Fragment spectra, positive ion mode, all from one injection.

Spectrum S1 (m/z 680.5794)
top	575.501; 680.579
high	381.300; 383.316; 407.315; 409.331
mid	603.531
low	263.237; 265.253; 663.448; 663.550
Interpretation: C41H78NO6+; most likely C41H74O6 as [M+NH4]+. No structure assigned. RT 8.5 min.
Peak formulas, by exact mass: 680.579 C41H78NO6+ precursor; 603.531 C39H71O4+ (C2H7NO2 lost); 575.501 C37H67O4+; 409.331 C25H45O4+; 407.315 C25H43O4+; 383.316 C23H43O4+; 381.300 C23H41O4+; 263.237 C18H31O+

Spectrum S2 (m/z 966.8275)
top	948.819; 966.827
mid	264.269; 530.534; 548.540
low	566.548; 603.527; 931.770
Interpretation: C58H112NO9+; most likely C58H111NO9 as [M+H]+. No structure assigned. RT 9.3 min.
Ranked candidates for C58H111NO9 [M+H]+: CCCCCCCCCCCCCC=CC(O)C(COC1OC(CO)C(O)C(O)C1OC(=O)CCCCCCCCCCCCCCC)NC(=O)CCCCCCCCCCCCCCCCC (in silico), p=0.17; CCCCCCCCCCCCCC=CC(O)C(COC1OC(COC(=O)CCCCCCCCCCCCCCC)C(O)C(O)C1O)NC(=O)CCCCCCCCCCCCCCCCC (in silico), p=0.03; something else, p=0.80
Peak formulas, by exact mass: 966.827 C58H112NO9+ precursor; 948.819 C58H110NO8+ (H2O lost); 548.540 C36H70NO2+; 264.269 C18H34N+

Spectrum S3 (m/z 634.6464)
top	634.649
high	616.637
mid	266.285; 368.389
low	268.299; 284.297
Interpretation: Composition C42H84NO2+; not identified further. RT 9.0 min.
Peak formulas, by exact mass: 634.649 C42H84NO2+ precursor; 616.637 C42H82NO+ (H2O lost); 368.389 C24H50NO+; 266.285 C18H36N+

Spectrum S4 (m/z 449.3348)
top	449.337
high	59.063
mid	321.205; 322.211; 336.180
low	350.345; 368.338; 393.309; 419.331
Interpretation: Unknown. RT 8.8 min.

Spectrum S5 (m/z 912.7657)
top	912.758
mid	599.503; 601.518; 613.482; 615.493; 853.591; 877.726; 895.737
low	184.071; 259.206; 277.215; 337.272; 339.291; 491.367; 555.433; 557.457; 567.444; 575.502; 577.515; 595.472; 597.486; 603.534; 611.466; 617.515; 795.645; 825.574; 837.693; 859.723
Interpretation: C57H98O7, [M+NH4]+: TG 54:6;O or an isomer (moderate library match). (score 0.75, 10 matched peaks). RT 9.3 min.
Peak formulas, by exact mass: 912.758 C57H102NO7+ precursor; 895.737 C57H99O7+ (NH3 lost); 613.482 C39H65O5+; 603.534 C39H71O4+; 601.518 C39H69O4+; 339.291 C21H39O3+; 277.215 C18H29O2+

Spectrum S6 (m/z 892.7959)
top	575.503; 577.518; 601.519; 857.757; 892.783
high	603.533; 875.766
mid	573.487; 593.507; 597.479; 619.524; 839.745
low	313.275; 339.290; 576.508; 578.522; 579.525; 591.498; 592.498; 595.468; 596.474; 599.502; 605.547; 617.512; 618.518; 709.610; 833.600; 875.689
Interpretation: C55H106NO7+; most likely C55H102O7 as [M+NH4]+. No structure assigned. Likely class: Glycerolipids. RT 9.4 min.
Peak formulas, by exact mass: 875.766 C55H103O7+ (NH3 lost); 857.757 C55H101O6+ (H2O + NH3 lost); 839.745 C55H99O5+ (2 H2O + NH3 lost); 603.533 C39H71O4+; 592.498 C36H66NO5+; 591.498 C37H67O5+; 577.518 C37H69O4+; 575.503 C37H67O4+

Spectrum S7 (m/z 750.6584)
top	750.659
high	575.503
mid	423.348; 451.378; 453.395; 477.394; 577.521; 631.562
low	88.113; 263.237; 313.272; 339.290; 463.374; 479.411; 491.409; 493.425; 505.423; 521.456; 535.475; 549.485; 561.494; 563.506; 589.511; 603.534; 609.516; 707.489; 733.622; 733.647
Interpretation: Lipid: TG 43:2 (C46H84O6, [M+NH4]+). Sum composition; the individual chains are not resolved. RT 9.4 min.
Peak formulas, by exact mass: 750.659 C46H88NO6+ precursor; 631.562 C41H75O4+; 603.534 C39H71O4+; 577.521 C37H69O4+; 575.503 C37H67O4+; 563.506 C36H67O4+; 549.485 C35H65O4+; 505.423 C32H57O4+; 493.425 C31H57O4+; 491.409 C31H55O4+; 479.411 C30H55O4+; 477.394 C30H53O4+; 453.395 C28H53O4+; 451.378 C28H51O4+; 423.348 C26H47O4+; 339.290 C21H39O3+; 88.113 C5H14N+

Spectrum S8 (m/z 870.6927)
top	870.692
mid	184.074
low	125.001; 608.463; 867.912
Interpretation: Lipid PC 42:2 (C50H96NO8P, [M+H]+); chains and positions are not fixed. RT 8.9 min.
Peak formulas, by exact mass: 870.692 C50H97NO8P+ precursor; 608.463 C32H67NO7P+; 184.074 C5H15NO4P+; 125.001 C2H6O4P+

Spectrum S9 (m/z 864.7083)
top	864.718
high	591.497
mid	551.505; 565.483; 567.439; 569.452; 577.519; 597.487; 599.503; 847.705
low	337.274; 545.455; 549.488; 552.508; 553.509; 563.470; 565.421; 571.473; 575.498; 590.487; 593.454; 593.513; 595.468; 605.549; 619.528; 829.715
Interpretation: Composition C55H94NO6+; not identified further. Likely class: Glycerolipids. RT 9.4 min.
Peak formulas, by exact mass: 864.718 C55H94NO6+ precursor; 847.705 C55H93NO5+•; 619.528 C39H71O5+; 599.503 C39H67O4+; 597.487 C39H65O4+; 593.513 C37H69O5+; 591.497 C37H67O5+; 577.519 C37H69O4+; 571.473 C37H63O4+; 567.439 C37H59O4+; 565.483 C35H65O5+; 551.505 C35H67O4+; 549.488 C35H65O4+; 545.455 C35H61O4+

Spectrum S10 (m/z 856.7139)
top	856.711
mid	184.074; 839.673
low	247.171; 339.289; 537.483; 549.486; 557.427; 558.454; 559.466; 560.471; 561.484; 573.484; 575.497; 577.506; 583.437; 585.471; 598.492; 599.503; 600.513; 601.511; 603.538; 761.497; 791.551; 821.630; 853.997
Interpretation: Lipid: PC O-42:2 (C50H98NO7P, [M+H]+). Sum composition; the individual chains are not resolved. RT 9.6 min.
Peak formulas, by exact mass: 856.711 C50H99NO7P+ precursor; 184.074 C5H15NO4P+

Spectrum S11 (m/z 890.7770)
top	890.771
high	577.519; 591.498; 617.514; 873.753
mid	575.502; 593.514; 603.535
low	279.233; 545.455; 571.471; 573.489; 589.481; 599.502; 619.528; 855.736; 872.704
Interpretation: Tentative: TG 52:3;O (C55H100O7, [M+NH4]+). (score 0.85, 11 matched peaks). RT 9.6 min.
Peak formulas, by exact mass: 617.514 C39H69O5+; 603.535 C39H71O4+; 593.514 C37H69O5+; 591.498 C37H67O5+; 589.481 C37H65O5+; 577.519 C37H69O4+; 279.233 C18H31O2+

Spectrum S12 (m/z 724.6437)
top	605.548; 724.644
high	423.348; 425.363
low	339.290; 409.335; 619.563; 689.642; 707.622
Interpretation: C44H86NO6+; most likely C44H82O6 as [M+NH4]+. No structure assigned. RT 9.4 min.
Peak formulas, by exact mass: 724.644 C44H86NO6+ precursor; 619.563 C40H75O4+; 605.548 C39H73O4+; 425.363 C26H49O4+; 423.348 C26H47O4+

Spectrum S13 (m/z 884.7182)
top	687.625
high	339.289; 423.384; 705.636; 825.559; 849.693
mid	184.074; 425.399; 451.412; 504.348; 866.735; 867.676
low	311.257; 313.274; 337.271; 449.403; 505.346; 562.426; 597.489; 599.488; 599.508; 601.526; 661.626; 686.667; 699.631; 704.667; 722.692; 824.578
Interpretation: MGDG 18:1_24:1, C51H94O10, [M+NH4]+; monogalactosyldiacylglycerol by its class-specific fragments. RT 8.6 min.
Peak formulas, by exact mass: 705.636 C45H85O5+; 687.625 C45H83O4+; 686.667 C42H88NO5+; 451.412 C29H55O3+; 425.399 C27H53O3+; 423.384 C27H51O3+; 339.289 C21H39O3+; 311.257 C19H35O3+

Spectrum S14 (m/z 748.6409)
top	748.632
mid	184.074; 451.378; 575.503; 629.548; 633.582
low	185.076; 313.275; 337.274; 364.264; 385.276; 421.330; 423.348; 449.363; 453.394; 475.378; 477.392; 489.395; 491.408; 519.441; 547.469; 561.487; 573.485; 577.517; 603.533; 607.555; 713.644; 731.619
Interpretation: Level 4: C46H86NO6+. RT 9.2 min.
Peak formulas, by exact mass: 731.619 C46H83O6+ (NH3 lost); 633.582 C41H77O4+; 629.548 C41H73O4+; 603.533 C39H71O4+; 577.517 C37H69O4+; 575.503 C37H67O4+; 573.485 C37H65O4+; 561.487 C36H65O4+; 519.441 C33H59O4+; 491.408 C31H55O4+; 489.395 C31H53O4+; 477.392 C30H53O4+; 475.378 C30H51O4+; 453.394 C28H53O4+; 451.378 C28H51O4+; 449.363 C28H49O4+; 423.348 C26H47O4+; 421.330 C26H45O4+; 385.276 C25H37O3+; 364.264 C25H34NO+; 337.274 C21H37O3+; 313.275 C19H37O3+; 184.074 C9H12O4+•

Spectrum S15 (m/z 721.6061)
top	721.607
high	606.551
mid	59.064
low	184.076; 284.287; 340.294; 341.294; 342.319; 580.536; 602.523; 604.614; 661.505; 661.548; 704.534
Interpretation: Composition C43H81N2O6+; not identified further. Another ion of the same compound would help confirm this. RT 8.5 min.
Peak formulas, by exact mass: 721.607 C43H81N2O6+ precursor; 606.551 C41H70N2O+•; 184.076 C12H10NO+

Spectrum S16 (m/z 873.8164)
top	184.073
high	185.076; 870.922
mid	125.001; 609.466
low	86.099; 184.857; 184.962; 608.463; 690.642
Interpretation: Not annotated. RT 9.0 min.

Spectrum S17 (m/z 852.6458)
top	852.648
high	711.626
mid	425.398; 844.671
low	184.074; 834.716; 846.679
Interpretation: Composition C49H91NO8P+; not identified further. RT 8.6 min.
Peak formulas, by exact mass: 852.648 C49H91NO8P+ precursor; 711.626 C47H83O4+; 425.398 C27H53O3+; 184.074 C5H15NO4P+

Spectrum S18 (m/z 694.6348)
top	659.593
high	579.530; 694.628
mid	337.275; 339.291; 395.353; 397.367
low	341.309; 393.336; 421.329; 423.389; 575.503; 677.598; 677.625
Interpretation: Level 3: DG 40:2 | C43H80O5 | [M+NH4]+. RT 9.0 min.
Peak formulas, by exact mass: 694.628 C43H84NO5+ precursor; 397.367 C25H49O3+; 395.353 C25H47O3+; 339.291 C21H39O3+; 337.275 C21H37O3+

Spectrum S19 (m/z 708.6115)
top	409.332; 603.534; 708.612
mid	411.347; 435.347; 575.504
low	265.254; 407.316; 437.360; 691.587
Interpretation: C43H82NO6+; most likely C43H78O6 as [M+NH4]+. No structure assigned. RT 8.9 min.
Peak formulas, by exact mass: 708.612 C43H82NO6+ precursor; 691.587 C43H79O6+ (NH3 lost); 603.534 C39H71O4+; 575.504 C37H67O4+; 435.347 C27H47O4+; 411.347 C25H47O4+; 409.332 C25H45O4+

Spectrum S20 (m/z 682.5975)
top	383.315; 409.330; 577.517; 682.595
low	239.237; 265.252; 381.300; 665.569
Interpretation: C41H80NO6+; most likely C41H76O6 as [M+NH4]+. No structure assigned. RT 8.8 min.
Peak formulas, by exact mass: 682.595 C41H80NO6+ precursor; 577.517 C37H69O4+; 409.330 C25H45O4+; 383.315 C23H43O4+

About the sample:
Species: Mus musculus
Sample metadata: material: sciatic nerve; enos background: +/+; genotype: db/db; health: diabetic
Project: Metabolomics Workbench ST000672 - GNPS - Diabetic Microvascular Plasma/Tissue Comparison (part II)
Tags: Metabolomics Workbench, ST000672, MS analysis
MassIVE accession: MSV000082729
